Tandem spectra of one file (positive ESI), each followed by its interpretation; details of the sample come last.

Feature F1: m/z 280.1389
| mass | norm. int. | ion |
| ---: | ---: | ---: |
| 280.1396 | 0.370 | precursor |
| 262.1287 | 1.000 | C11H20NO6+ |
| 244.1182 | 0.602 | C11H18NO5+ |
| 234.1345 | 0.184 | C10H20NO5+ |
| 216.1236 | 0.626 | C10H18NO4+ |
| 198.1128 | 0.161 | C10H16NO3+ |
| 130.0865 | 0.410 | C6H12NO2+ |
| 118.0866 | 0.283 | C5H12NO2+ |
| 87.0441 | 0.170 | C4H7O2+ |
| 84.0810 | 0.144 | C5H10N+ |
ID: C11H22NO7+; most likely C11H21NO7 as [M+H]+. No structure assigned. Class: Carboxylic acids and derivatives. Estimated probability 0.95. Retention time: 24 s.
Structure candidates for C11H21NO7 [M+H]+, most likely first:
  0.15 N-(1-Deoxy-1-fructosyl)valine, CC(C)C(NCC1(O)OC(CO)C(O)C1O)C(=O)O
  0.08 CC(C)C(NCC(=O)C(O)C(O)C(O)CO)C(=O)O
  0.07 N-(1-deoxy-fructopyranos-1-yl)-valine betaine, CC(C)C(NCC1(O)OCC(O)C(O)C1O)C(=O)O
  0.70 other

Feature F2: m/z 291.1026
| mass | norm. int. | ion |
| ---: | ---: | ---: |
| 170.0812 | 0.041 |  |
| 162.0586 | 0.245 | C6H12NO2S+ |
| 147.0443 | 0.058 |  |
| 145.0320 | 1.000 | C6H9O2S+ |
| 139.0392 | 0.260 |  |
| 130.0501 | 0.108 | C5H8NO3+ |
| 123.0442 | 0.126 |  |
| 116.0531 | 0.077 | C5H10NS+ |
| 99.0265 | 0.073 | C5H7S+ |
| 84.0446 | 0.333 | C4H6NO+ |
ID: Tentative: Glutamyl-S-allylcysteine (C11H18N2O5S, [M+H]+), NC(CCC(=O)NC(CSCC=C)C(=O)O)C(=O)O, or a close isomer. Class: Carboxylic acids and derivatives. Retention time: 63 s.

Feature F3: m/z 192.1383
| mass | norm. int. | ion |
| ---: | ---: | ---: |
| 192.1384 | 1.000 | precursor |
| 148.1121 | 0.071 | C10H14N+ |
| 146.0963 | 0.032 |  |
| 146.0606 | 0.020 |  |
| 133.0652 | 0.072 | C9H9O+ |
| 119.0493 | 0.901 | C8H7O+ |
| 110.0963 | 0.026 |  |
| 105.0699 | 0.033 |  |
| 100.0757 | 0.059 | C5H10NO+ |
| 91.0543 | 0.038 | C7H7+ |
ID: The ion is C12H18NO+. Class: Benzene and substituted derivatives. Estimated probability 1.00. Retention time: 92 s.

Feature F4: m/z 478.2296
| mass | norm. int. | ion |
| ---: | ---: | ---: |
| 478.2346 | 1.000 | precursor |
| 173.0598 | 0.071 | C11H9O2+ |
| 149.0963 | 0.202 | C10H13O+ |
| 145.0499 | 0.057 | C6H9O4+ |
| 133.0500 | 0.061 | C5H9O4+ |
| 127.0393 | 0.078 | C6H7O3+ |
| 115.0392 | 0.075 | C5H7O3+ |
| 107.0493 | 0.599 | C7H7O+ |
| 97.0287 | 0.109 | C5H5O2+ |
| 85.0286 | 0.201 | C4H5O2+ |
ID: [M+NH4]+ of 4-(4-Hydroxyphenyl)-2-butanyl 6-O-[(4xi)-alpha-L-threo-pentofuranosyl]-beta-D-glucopyranoside (C21H32O11); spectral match. CC(CCc1ccc(O)cc1)OC1OC(COC2OC(CO)C(O)C2O)C(O)C(O)C1O The isomer CC(CCc1ccc(O)cc1)OC1OC(COC2OCC(O)(CO)C2O)C(O)C(O)C1O fits about as well. Retention time: 150 s.

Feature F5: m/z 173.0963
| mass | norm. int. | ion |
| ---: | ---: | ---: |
| 173.0963 | 0.681 | precursor |
| 158.1093 | 0.269 |  |
| 145.1013 | 0.475 | C11H13+ |
| 145.0650 | 0.468 | C10H9O+ |
| 144.0572 | 0.633 | C10H8O+• |
| 131.0857 | 1.000 | C10H11+ |
| 131.0493 | 0.867 | C9H7O+ |
| 117.0700 | 0.173 | C9H9+ |
| 115.0543 | 0.117 | C9H7+ |
| 105.0700 | 0.095 | C8H9+ |
ID: The ion is C12H13O+. Estimated probability 1.00. Retention time: 154 s.

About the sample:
Source given for the study: Homo sapiens
Instrument: Q Exactive
Extract: ethanol
Setting: house
Material: surface swab
Dataset: Homechem LCMS data
MassIVE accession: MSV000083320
